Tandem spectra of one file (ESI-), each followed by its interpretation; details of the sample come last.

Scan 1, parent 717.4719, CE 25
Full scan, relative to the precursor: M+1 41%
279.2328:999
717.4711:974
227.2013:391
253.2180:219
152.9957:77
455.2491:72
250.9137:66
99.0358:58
[M-H]- of PG 32:2, C38H71O10P (rule-based lipid annotation). Retention 6.8 min.
Assigned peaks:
  152.9957 C3H6O5P-
  227.2013 C14H27O2-
  253.2180 C16H29O2-
  279.2328 C18H31O2-
  717.4711 C38H70O10P- (precursor)

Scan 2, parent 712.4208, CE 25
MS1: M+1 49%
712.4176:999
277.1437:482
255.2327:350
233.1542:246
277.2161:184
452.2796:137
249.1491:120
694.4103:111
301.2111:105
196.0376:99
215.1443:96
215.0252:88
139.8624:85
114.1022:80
C37H55FN7O6- fits the precursor and fragments; [M-H]- of C37H56FN7O6. Structure not assigned. Retention 7.1 min.
Assigned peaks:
  233.1542 C15H21O2-
  249.1491 C15H21O3-
  255.2327 C16H31O2-
  694.4103 C37H53FN7O5- (loss of H2O)
  712.4176 C37H55FN7O6- (precursor)

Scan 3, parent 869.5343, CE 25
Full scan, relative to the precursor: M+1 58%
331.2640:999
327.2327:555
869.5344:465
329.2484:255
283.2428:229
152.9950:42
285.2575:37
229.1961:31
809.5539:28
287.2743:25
phosphatidylglycerol (or its isomer BMP); PG 44:10; C50H79O10P; [M-H]-. Sum composition; the individual chains are not resolved. Retention 6.7 min.
Assigned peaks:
  152.9950 C3H6O5P-
  283.2428 C21H31-
  327.2327 C22H31O2-
  329.2484 C22H33O2-
  331.2640 C22H35O2-
  869.5344 C50H78O10P- (precursor)

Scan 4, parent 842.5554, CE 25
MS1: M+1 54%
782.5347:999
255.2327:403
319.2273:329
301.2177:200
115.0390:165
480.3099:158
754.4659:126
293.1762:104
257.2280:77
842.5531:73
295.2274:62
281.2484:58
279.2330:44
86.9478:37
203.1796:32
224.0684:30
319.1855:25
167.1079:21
C45H81NO11P-; most likely C44H80NO9P as [M+HCOO]-. No structure assigned. Class: Glycerophospholipids. (p = 0.97). Retention 6.9 min.
Assigned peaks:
  115.0390 C5H7O3-
  255.2327 C16H31O2-
  257.2280 C19H29-
  279.2330 C18H31O2-
  281.2484 C18H33O2-
  293.1762 C17H25O4-
  295.2274 C18H31O3-
  301.2177 C20H29O2-
  319.2273 C20H31O3-
  480.3099 C23H47NO7P-
  754.4659 C40H69NO10P- (loss of C5H12O)
  782.5347 C43H77NO9P- (loss of C2H4O2)
  842.5531 C45H81NO11P- (precursor)

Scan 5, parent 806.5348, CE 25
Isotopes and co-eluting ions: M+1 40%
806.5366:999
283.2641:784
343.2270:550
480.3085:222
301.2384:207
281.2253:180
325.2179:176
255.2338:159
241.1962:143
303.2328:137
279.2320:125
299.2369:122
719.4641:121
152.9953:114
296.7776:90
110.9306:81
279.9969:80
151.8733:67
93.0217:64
The ion is C45H77NO9P-. Class: Glycerophospholipids. (p = 1.00). Retention 6.9 min.
Assigned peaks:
  152.9953 C3H6O5P-
  241.1962 C18H25-
  279.2320 C18H31O2-
  281.2253 C14H34O3P-
  283.2641 C18H35O2-
  299.2369 C21H31O-
  301.2384 C17H33O4-
  303.2328 C20H31O2-
  325.2179 C22H29O2-
  343.2270 C22H31O3-
  480.3085 C23H47NO7P-
  719.4641 C41H68O8P- (loss of C4H9NO)
  806.5366 C45H77NO9P- (precursor)

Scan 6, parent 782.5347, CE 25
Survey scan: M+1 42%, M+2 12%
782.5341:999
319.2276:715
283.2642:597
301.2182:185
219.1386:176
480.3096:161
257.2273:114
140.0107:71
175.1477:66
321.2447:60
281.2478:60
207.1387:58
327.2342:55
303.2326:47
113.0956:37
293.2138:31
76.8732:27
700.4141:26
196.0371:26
The ion is C43H77NO9P-. Class: Glycerophospholipids. (p = 1.00). Retention 7.2 min.
Assigned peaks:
  140.0107 C2H7NO4P-
  207.1387 C13H19O2-
  219.1386 C14H19O2-
  257.2273 C19H29-
  281.2478 C18H33O2-
  283.2642 C18H35O2-
  303.2326 C20H31O2-
  319.2276 C20H31O3-
  480.3096 C23H47NO7P-
  782.5341 C43H77NO9P- (precursor)

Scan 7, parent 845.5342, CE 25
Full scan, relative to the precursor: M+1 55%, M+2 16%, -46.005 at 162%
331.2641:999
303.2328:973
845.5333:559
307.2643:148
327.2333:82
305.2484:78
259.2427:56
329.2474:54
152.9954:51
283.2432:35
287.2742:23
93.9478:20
PG 20:4_22:4, C48H79O10P, [M-H]-; phosphatidylglycerol (or its isomer BMP) by its class-specific fragments. Retention 7.0 min.
Assigned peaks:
  152.9954 C3H6O5P-
  259.2427 C19H31-
  303.2328 C20H31O2-
  305.2484 C20H33O2-
  307.2643 C20H35O2-
  327.2333 C22H31O2-
  329.2474 C22H33O2-
  331.2641 C22H35O2-
  845.5333 C48H78O10P- (precursor)

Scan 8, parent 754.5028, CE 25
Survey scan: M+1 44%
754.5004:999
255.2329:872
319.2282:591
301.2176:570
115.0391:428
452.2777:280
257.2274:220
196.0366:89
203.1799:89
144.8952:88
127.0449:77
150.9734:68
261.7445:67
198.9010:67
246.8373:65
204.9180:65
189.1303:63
The ion is C41H73NO9P-. Class: Glycerophospholipids. (p = 1.00). Retention 7.1 min.
Assigned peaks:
  115.0391 C5H7O3-
  196.0366 C9H8O5-•
  203.1799 C15H23-
  255.2329 C16H31O2-
  257.2274 C19H29-
  301.2176 C20H29O2-
  319.2282 C20H31O3-
  452.2777 C21H43NO7P-
  754.5004 C41H73NO9P- (precursor)

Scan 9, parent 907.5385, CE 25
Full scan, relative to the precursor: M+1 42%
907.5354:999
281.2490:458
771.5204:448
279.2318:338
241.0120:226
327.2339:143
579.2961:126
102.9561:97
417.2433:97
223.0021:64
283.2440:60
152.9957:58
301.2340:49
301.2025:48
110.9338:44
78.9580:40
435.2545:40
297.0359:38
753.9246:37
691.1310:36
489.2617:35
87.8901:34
The ion is C49H80O13P-. Class: Glycerophospholipids. (p = 0.97). Retention 7.3 min.
Assigned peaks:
  78.9580 O3P-
  152.9957 C3H6O5P-
  223.0021 C6H8O7P-
  241.0120 C6H10O8P-
  279.2318 C18H31O2-
  281.2490 C18H33O2-
  301.2025 C16H29O5-
  417.2433 C28H33O3-
  435.2545 C28H35O4-
  489.2617 C24H42O8P-
  907.5354 C49H80O13P- (precursor)

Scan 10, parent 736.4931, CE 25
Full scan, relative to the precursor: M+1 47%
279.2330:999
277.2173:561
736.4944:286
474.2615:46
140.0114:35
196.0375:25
PE 18:2_18:3, C41H72NO8P, [M-H]-; phosphatidylethanolamine by its class-specific fragments. Chain lengths come from the fragments; sn-positions and double-bond positions are open. Retention 7.5 min.
Assigned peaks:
  277.2173 C18H29O2-
  279.2330 C18H31O2-
  474.2615 C23H41NO7P-
  736.4944 C41H71NO8P- (precursor)

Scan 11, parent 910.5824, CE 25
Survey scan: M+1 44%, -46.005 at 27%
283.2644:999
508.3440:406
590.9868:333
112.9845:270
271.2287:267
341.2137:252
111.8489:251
Unknown. Retention 7.1 min.

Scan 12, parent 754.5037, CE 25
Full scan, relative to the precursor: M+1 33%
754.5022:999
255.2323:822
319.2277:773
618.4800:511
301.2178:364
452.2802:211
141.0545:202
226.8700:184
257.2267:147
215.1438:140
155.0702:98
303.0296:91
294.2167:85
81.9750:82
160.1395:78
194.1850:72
The ion is C41H73NO9P-. Class: Glycerophospholipids. (p = 1.00). Retention 6.6 min.
Assigned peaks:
  215.1438 C15H19O-
  255.2323 C16H31O2-
  257.2267 C19H29-
  301.2178 C20H29O2-
  319.2277 C20H31O3-
  754.5022 C41H73NO9P- (precursor)

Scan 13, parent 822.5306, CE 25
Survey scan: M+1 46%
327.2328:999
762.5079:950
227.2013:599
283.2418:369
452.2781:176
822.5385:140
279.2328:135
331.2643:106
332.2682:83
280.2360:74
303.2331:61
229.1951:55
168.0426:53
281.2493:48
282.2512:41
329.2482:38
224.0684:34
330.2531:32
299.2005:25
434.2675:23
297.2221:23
phosphatidylcholine; PC 14:0_22:6; C44H76NO8P; [M+HCOO]-. Retention 7.1 min.
Assigned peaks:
  168.0426 C4H11NO4P-
  227.2013 C14H27O2-
  229.1951 C17H25-
  279.2328 C18H31O2-
  281.2493 C18H33O2-
  303.2331 C20H31O2-
  327.2328 C22H31O2-
  331.2643 C22H35O2-
  452.2781 C21H43NO7P-
  762.5079 C43H73NO8P- (loss of C2H4O2)

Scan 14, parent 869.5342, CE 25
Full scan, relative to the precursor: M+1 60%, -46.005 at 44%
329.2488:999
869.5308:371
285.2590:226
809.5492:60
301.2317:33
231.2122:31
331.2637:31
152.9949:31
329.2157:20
Level 3: PG 22:5_22:5 | C50H79O10P | [M-H]-. Retention 7.0 min.
Assigned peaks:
  285.2590 C21H33-
  329.2488 C22H33O2-
  869.5308 C50H78O10P- (precursor)

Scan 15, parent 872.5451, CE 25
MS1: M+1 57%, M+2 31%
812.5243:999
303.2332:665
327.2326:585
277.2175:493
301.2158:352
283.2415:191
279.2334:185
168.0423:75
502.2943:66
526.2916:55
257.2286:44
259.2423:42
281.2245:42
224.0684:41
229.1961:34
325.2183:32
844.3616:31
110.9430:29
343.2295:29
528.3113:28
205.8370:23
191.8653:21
Lipid: PC 40:9 (C48H78NO8P, [M+HCOO]-). Only the total of carbons and double bonds is known. Retention 6.8 min.
Assigned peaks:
  168.0423 C4H11NO4P-
  224.0684 C7H15NO5P-
  259.2423 C19H31-
  277.2175 C18H29O2-
  279.2334 C18H31O2-
  281.2245 C14H34O3P-
  303.2332 C20H31O2-
  327.2326 C22H31O2-
  502.2943 C25H45NO7P-
  812.5243 C47H75NO8P- (loss of C2H4O2)

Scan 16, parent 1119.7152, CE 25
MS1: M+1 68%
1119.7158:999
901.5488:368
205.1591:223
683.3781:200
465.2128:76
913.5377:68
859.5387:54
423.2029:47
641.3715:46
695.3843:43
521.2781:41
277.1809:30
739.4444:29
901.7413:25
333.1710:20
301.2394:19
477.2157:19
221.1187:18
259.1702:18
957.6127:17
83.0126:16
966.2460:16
Level 3: related to the [M-H]- ion of Antioxidant 1010, CC(C)(C)c1cc(CCC(=O)OCC(COC(=O)CCc2cc(C(C)(C)C)c(O)c(C(C)(C)C)c2)(COC(=O)CCc2cc(C(C)(C)C)c(O)c(C(C)(C)C)c2)COC(=O)CCc2cc(C(C)(C)C)c(O)c(C(C)(C)C)c2)cc(C(C)(C)C)c1O, with -C4H8 (-56.0626 Da). 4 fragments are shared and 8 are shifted. Formula C69H100O12, [M-H]-. Treat the relationship as a lead only. Retention 7.5 min.
Assigned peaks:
  205.1591 C14H21O-
  221.1187 C13H17O3-
  277.1809 C17H25O3-
  333.1710 C19H25O5-
  465.2128 C24H33O9-
  683.3781 C39H55O10-
  901.5488 C54H77O11-
  1119.7158 C69H99O12- (precursor)

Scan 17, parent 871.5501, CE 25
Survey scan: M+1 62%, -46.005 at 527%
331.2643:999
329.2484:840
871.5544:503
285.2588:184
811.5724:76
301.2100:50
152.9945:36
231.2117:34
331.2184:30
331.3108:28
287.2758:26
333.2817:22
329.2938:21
Lipid: PG 22:4_22:5 (C50H81O10P, [M-H]-). Retention 7.3 min.
Assigned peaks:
  285.2588 C21H33-
  329.2484 C22H33O2-
  331.2643 C22H35O2-
  871.5544 C50H80O10P- (precursor)

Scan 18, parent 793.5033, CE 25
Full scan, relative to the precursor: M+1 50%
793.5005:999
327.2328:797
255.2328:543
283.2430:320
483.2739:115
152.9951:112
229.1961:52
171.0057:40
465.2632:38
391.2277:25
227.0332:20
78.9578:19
Level 3: PG 16:0_22:6 | C44H75O10P | [M-H]-. Double-bond positions are not determined. Retention 7.4 min.
Assigned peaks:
  152.9951 C3H6O5P-
  171.0057 C3H8O6P-
  229.1961 C17H25-
  255.2328 C16H31O2-
  283.2430 C21H31-
  327.2328 C22H31O2-
  465.2632 C22H42O8P-
  793.5005 C44H74O10P- (precursor)

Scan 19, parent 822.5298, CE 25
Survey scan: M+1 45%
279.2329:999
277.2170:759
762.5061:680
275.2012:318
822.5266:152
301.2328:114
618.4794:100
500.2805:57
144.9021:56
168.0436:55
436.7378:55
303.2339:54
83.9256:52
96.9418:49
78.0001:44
Level 3: PC 36:6 | C44H76NO8P | [M+HCOO]-. Only the total of carbons and double bonds is known. Retention 6.7 min.
Assigned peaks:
  168.0436 C4H11NO4P-
  275.2012 C18H27O2-
  277.2170 C18H29O2-
  279.2329 C18H31O2-
  618.4794 C38H67O4P-•
  762.5061 C43H73NO8P- (loss of C2H4O2)
  822.5266 C45H77NO10P- (precursor)

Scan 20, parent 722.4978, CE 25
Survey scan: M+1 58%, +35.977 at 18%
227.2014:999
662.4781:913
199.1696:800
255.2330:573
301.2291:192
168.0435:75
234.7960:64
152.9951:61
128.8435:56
Level 3: PC 28:0 | C36H72NO8P | [M+HCOO]-. Retention 7.2 min.
Assigned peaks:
  152.9951 C3H6O5P-
  168.0435 C4H11NO4P-
  199.1696 C12H23O2-
  227.2014 C14H27O2-
  255.2330 C16H31O2-
  662.4781 C35H69NO8P- (loss of C2H4O2)

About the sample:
Instrument: Thermo Q Exactive Plus Orbitrap
Sample: method: negative mode, reversed phase C18; run type: pooled QC; material: Liver; chromatography: Reversed phase; ACQUITY UPLC CSH C18 (100 x 2.1mm,1.7um)
Project: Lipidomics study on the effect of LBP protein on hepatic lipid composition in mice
